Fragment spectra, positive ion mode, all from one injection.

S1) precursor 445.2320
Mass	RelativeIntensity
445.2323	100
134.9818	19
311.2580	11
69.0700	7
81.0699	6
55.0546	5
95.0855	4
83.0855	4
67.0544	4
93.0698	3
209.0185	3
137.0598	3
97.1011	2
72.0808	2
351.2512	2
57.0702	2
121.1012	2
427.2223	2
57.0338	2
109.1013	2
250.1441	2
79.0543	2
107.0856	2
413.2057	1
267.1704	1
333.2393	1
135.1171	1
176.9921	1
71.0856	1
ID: C20H39NaO7P+; most likely C20H39O7P as [M+Na]+. No structure assigned. Class: Glycerophospholipids. Eluted at 195 s.
Candidates for C20H39O7P [M+Na]+, with the chance of each: CCCCCCC=CCCCCCCCC(=O)OCC(O)COP(=O)(O)OC (in silico) (0.17) | something else (0.83)
Peak assignments: 445.2323 C20H39NaO7P+ precursor | 427.2223 C20H37NaO6P+ (loss of H2O) | 413.2057 C19H35NaO6P+ (loss of CH4O) | 351.2512 C19H36NaO4+ (loss of CH3O3P) | 333.2393 C19H34NaO3+ | 311.2580 C19H35O3+ | 209.0185 C4H11NaO6P+ | 176.9921 C3H7NaO5P+ | 137.0598 C8H9O2+ | 135.1171 C10H15+ | 134.9818 CH5NaO4P+ | 121.1012 C9H13+ | 109.1013 C8H13+ | 107.0856 C8H11+ | 97.1011 C7H13+ | 95.0855 C7H11+ | 93.0698 C7H9+ | 83.0855 C6H11+ | 81.0699 C6H9+ | 79.0543 C6H7+ | 71.0856 C5H11+ | 69.0700 C5H9+ | 67.0544 C5H7+ | 57.0702 C4H9+ | 57.0338 C3H5O+ | 55.0546 C4H7+

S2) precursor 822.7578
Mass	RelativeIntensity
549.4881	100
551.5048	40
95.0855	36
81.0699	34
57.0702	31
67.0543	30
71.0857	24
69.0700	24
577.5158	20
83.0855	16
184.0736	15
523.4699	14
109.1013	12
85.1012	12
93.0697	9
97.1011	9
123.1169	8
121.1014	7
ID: triacylglycerol; TG 48:1; C51H96O6; [M+NH4]+. Eluted at 311 s.
Peak assignments: 551.5048 C35H67O4+ | 549.4881 C35H65O4+ | 123.1169 C9H15+ | 121.1014 C9H13+ | 109.1013 C8H13+ | 97.1011 C7H13+ | 95.0855 C7H11+ | 93.0697 C7H9+ | 85.1012 C6H13+ | 83.0855 C6H11+ | 81.0699 C6H9+ | 71.0857 C5H11+ | 69.0700 C5H9+ | 67.0543 C5H7+ | 57.0702 C4H9+

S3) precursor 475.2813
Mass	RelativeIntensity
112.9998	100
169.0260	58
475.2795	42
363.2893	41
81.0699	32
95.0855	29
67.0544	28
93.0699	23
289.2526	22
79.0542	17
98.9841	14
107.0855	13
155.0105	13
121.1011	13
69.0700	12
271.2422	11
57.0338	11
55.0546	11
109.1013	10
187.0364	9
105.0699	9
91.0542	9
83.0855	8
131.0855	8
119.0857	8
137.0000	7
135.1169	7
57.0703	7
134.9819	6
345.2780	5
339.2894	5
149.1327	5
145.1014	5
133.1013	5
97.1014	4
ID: C24H44O7P+; most likely C24H43O7P as [M+H]+. No structure assigned. Class: Glycerophospholipids. Eluted at 202 s.
Candidates for C24H43O7P [M+H]+, with the chance of each: CCCCCC=CCC=CCC=CCCCCCCC(=O)OCC(O)COP(=O)(O)OC (in silico) (0.16) | something else (0.84)
Peak assignments: 475.2795 C24H44O7P+ precursor | 363.2893 C23H39O3+ | 345.2780 C23H37O2+ | 339.2894 C21H39O3+ | 289.2526 C20H33O+ | 271.2422 C20H31+ | 187.0364 C4H12O6P+ | 169.0260 C4H10O5P+ | 155.0105 C3H8O5P+ | 149.1327 C11H17+ | 145.1014 C11H13+ | 137.0000 C3H6O4P+ | 135.1169 C10H15+ | 133.1013 C10H13+ | 131.0855 C10H11+ | 121.1011 C9H13+ | 119.0857 C9H11+ | 112.9998 CH6O4P+ | 109.1013 C8H13+ | 107.0855 C8H11+ | 105.0699 C8H9+ | 98.9841 H4O4P+ | 97.1014 C7H13+ | 95.0855 C7H11+ | 93.0699 C7H9+ | 91.0542 C7H7+ | 83.0855 C6H11+ | 81.0699 C6H9+ | 79.0542 C6H7+ | 69.0700 C5H9+ | 67.0544 C5H7+ | 57.0703 C4H9+ | 57.0338 C3H5O+ | 55.0546 C4H7+

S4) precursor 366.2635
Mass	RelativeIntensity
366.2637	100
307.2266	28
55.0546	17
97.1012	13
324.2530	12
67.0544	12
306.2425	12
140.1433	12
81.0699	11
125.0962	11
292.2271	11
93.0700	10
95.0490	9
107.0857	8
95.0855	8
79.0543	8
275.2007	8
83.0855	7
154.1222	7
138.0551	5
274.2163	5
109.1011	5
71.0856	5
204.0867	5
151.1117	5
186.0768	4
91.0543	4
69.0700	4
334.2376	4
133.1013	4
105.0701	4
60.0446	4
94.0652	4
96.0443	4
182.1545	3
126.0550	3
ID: Composition C21H36NO4+; not identified further. Eluted at 188 s.
Peak assignments: 366.2637 C21H36NO4+ precursor | 334.2376 C20H32NO3+ (loss of CH4O) | 324.2530 C19H34NO3+ (loss of C2H2O) | 307.2266 C19H31O3+ (loss of C2H5NO) | 306.2425 C19H32NO2+ (loss of C2H4O2) | 292.2271 C18H30NO2+ (loss of C3H6O2) | 275.2007 C18H27O2+ (loss of C3H9NO2) | 274.2163 C18H28NO+ (loss of C3H8O3) | 186.0768 C8H12NO4+ | 182.1545 C11H20NO+ | 154.1222 C9H16NO+ | 151.1117 C10H15O+ | 140.1433 C9H18N+ | 138.0551 C7H8NO2+ | 133.1013 C10H13+ | 126.0550 C6H8NO2+ | 125.0962 C8H13O+ | 109.1011 C8H13+ | 107.0857 C8H11+ | 105.0701 C8H9+ | 97.1012 C7H13+ | 96.0443 C5H6NO+ | 95.0855 C7H11+ | 95.0490 C6H7O+ | 94.0652 C6H8N+ | 93.0700 C7H9+ | 91.0543 C7H7+ | 83.0855 C6H11+ | 81.0699 C6H9+ | 79.0543 C6H7+ | 71.0856 C5H11+ | 69.0700 C5H9+ | 67.0544 C5H7+ | 60.0446 C2H6NO+ | 55.0546 C4H7+

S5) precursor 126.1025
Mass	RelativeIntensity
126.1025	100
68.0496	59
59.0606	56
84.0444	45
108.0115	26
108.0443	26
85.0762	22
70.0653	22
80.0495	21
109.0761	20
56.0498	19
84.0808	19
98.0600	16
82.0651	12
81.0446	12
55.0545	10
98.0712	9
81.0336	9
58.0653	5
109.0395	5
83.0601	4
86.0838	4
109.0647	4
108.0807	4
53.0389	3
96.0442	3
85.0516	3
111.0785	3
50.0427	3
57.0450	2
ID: Composition C6H12N3+; not identified further. Eluted at 204 s.
Peak assignments: 126.1025 C6H12N3+ precursor | 109.0761 C6H9N2+ (loss of NH3) | 98.0712 C4H8N3+ (loss of C2H4) | 85.0762 C4H9N2+ (loss of C2H3N) | 84.0808 C5H10N+ (loss of CH2N2) | 83.0601 C4H7N2+ (loss of C2H5N) | 82.0651 C5H8N+ (loss of CH4N2) | 81.0446 C4H5N2+ (loss of C2H7N) | 80.0495 C5H6N+ (loss of CH6N2) | 70.0653 C4H8N+ (loss of C2H4N2) | 68.0496 C4H6N+ (loss of C2H6N2) | 59.0606 C2H7N2+ (loss of C4H5N) | 58.0653 C3H8N+ (loss of C3H4N2) | 57.0450 C2H5N2+ (loss of C4H7N) | 56.0498 C3H6N+ (loss of C3H6N2) | 55.0545 C4H7+ (loss of C2H5N3) | 53.0389 C4H5+ (loss of C2H7N3)

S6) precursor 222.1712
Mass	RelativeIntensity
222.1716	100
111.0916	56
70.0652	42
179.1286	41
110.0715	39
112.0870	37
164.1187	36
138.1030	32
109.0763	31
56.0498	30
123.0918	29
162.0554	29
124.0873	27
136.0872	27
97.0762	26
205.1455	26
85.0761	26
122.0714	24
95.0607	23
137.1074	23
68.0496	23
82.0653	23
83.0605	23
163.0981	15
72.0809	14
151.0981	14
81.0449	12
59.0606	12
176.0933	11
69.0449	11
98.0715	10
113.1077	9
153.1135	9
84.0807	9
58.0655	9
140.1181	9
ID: Composition C11H20N5+; not identified further. Eluted at 296 s.
Peak assignments: 222.1716 C11H20N5+ precursor | 205.1455 C11H17N4+ (loss of NH3) | 179.1286 C9H15N4+ (loss of C2H5N) | 164.1187 C9H14N3+ (loss of C2H6N2) | 163.0981 C8H11N4+ (loss of C3H9N) | 153.1135 C7H13N4+ (loss of C4H7N) | 151.0981 C7H11N4+ (loss of C4H9N) | 140.1181 C7H14N3+ (loss of C4H6N2) | 138.1030 C7H12N3+ (loss of C4H8N2) | 137.1074 C8H13N2+ (loss of C3H7N3) | 136.0872 C7H10N3+ (loss of C4H10N2) | 124.0873 C6H10N3+ (loss of C5H10N2) | 123.0918 C7H11N2+ (loss of C4H9N3) | 122.0714 C6H8N3+ | 113.1077 C6H13N2+ | 112.0870 C5H10N3+ | 111.0916 C6H11N2+ | 110.0715 C5H8N3+ | 109.0763 C6H9N2+ | 98.0715 C4H8N3+ | 97.0762 C5H9N2+ | 95.0607 C5H7N2+ | 85.0761 C4H9N2+ | 84.0807 C5H10N+ | 83.0605 C4H7N2+ | 82.0653 C5H8N+ | 81.0449 C4H5N2+ | 72.0809 C4H10N+ | 70.0652 C4H8N+ | 69.0449 C3H5N2+ | 68.0496 C4H6N+ | 59.0606 C2H7N2+ | 58.0655 C3H8N+ | 56.0498 C3H6N+

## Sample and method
Organism or sample type: Mus musculus
Acquired on: Q Exactive
Method: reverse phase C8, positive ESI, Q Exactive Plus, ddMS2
Material: large intestine tissue
Health: healthy
Treatment: uninfected control
Setting: 2.5 cm from anus
Time: 89 days post infection
Title: Mice GIMap Large-Intestine Positive
